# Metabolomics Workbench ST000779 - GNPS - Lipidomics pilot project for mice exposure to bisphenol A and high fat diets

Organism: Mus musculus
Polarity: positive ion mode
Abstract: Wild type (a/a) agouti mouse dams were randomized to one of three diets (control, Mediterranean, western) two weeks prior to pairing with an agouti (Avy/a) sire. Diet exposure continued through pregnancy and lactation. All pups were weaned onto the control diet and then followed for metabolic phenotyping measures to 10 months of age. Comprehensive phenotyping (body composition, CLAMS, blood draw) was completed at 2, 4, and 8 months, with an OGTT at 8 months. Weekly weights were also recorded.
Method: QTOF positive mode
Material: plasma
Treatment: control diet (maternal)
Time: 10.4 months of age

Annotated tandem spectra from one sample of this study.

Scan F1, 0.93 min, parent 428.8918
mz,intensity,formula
428.8919,999,precursor
374.9857,66,
318.9229,871,
313.1229,9,
230.2497,16,
208.9530,663,C3H8Cl2O4P+
98.9853,290,
75.0007,26,
-> Likely formula C9H15Cl6O4P ([M+H]+, ion C9H16Cl6O4P+). Class: Organic phosphoric acids and derivatives. (p = 1.00).
Structure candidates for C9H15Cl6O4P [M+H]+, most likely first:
- Tris(1,3-dichloro-2-propyl) phosphate, O=P(OC(CCl)CCl)(OC(CCl)CCl)OC(CCl)CCl, p=0.11
- not listed, p=0.89

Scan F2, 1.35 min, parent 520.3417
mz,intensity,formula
520.3387,999,precursor
518.7002,97,
502.3281,817,C26H49NO6P+
443.2559,67,C23H40O6P+
337.2742,131,C21H37O3+
258.1102,78,C8H21NO6P+
184.0727,885,C9H12O4+•
166.0624,54,C5H13NO3P+
104.1073,179,C5H14NO+
86.0976,57,C5H12N+
-> [M+H]+ of LPC 18:2, C26H50NO7P (rule-based lipid annotation).

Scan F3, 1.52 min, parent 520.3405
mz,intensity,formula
520.3405,999,precursor
518.7009,15,
502.3333,162,C26H49NO6P+
485.3514,46,
359.2104,17,
337.2758,10,
291.2351,8,
184.0738,274,C5H15NO4P+
104.1082,53,C5H14NO+
86.0981,10,
-> Level 3: LPC 18:2 | C26H50NO7P | [M+H]+.

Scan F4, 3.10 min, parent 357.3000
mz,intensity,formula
357.3000,733,precursor
339.2892,999,C21H39O3+
283.2642,140,C18H35O2+
265.2528,757,C18H33O+
247.2420,475,C18H31+
163.1480,76,C12H19+
149.1335,88,C11H17+
135.1169,115,C10H15+
95.0877,55,
83.0869,44,
-> Ion formula C21H41O4+; adduct and structure open. (p = 1.00)

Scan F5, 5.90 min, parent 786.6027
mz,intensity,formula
780.5540,517,
779.6064,135,
779.5473,319,
776.5820,773,
768.5557,999,
744.5544,273,C41H79NO8P+
720.4691,80,
186.0775,126,
185.0756,119,
184.0732,653,C5H15NO4P+
-> Lipid: PC 36:2 (C44H84NO8P, [M+H]+).

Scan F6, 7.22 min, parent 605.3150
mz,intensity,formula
605.3140,999,precursor
549.2524,57,
493.1903,41,
343.0858,36,
335.1777,214,C19H28O3P+
297.1254,44,
279.1151,272,C15H20O3P+
271.2061,113,C19H27O+
223.0521,85,C11H12O3P+
215.1432,42,C15H19O+
-> Level 3: C33H50O6P2 | [M+H]+ | Bis (2,4-di-tert-butylphenyl) pentaerythritol diphosphite or isomer | CC(C)(C)c1ccc(OP2OCC3(CO2)COP(Oc2ccc(C(C)(C)C)cc2C(C)(C)C)OC3)c(C(C)(C)C)c1

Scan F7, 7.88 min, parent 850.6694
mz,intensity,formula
850.6676,999,precursor
847.9853,9,
791.5854,9,
756.5886,168,C43H83NO7P+
615.5700,13,C41H75O3+
591.4954,26,
420.3245,24,C22H47NO4P+
337.2737,38,C21H37O3+
184.0733,143,C5H15NO4P+
-> Lipid: PC O-42:5 (C50H92NO7P, [M+H]+).

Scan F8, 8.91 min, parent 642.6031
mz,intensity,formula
642.6031,133,precursor
632.6122,19,
625.5774,58,C39H77O5+
608.6071,57,
607.5652,999,C39H75O4+
605.6497,34,
341.3060,485,C21H41O3+
267.2693,34,
-> Fragments are those of a diacylglycerol. Mass fits DG 18:0_18:0, C39H76O5, as [M+NH4]+. The spectrum gives chain length, not branching or attachment site.

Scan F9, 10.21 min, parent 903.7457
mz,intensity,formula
903.7404,999,precursor
900.8826,58,
881.7645,11,
623.5005,90,C39H68NaO4+
621.4860,61,
604.5268,6,
603.5267,13,
601.5182,105,
599.5026,71,
263.2383,8,C18H31O+
-> Likely formula C57H100O6 ([M+Na]+, ion C57H100NaO6+). Class: Glycerolipids. (p = 0.92)

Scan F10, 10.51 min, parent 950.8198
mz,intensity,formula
950.8185,999,precursor
947.7524,130,
938.8203,48,
933.7950,49,C61H105O6+
651.5356,74,C43H71O4+
649.5193,28,C43H69O4+
629.5529,16,C41H73O4+
627.5363,26,C41H71O4+
605.5508,55,C39H73O4+
603.5363,206,C39H71O4+
-> Ion formula C61H108NO6+; adduct and structure open. Class: Glycerolipids. (p = 1.00)
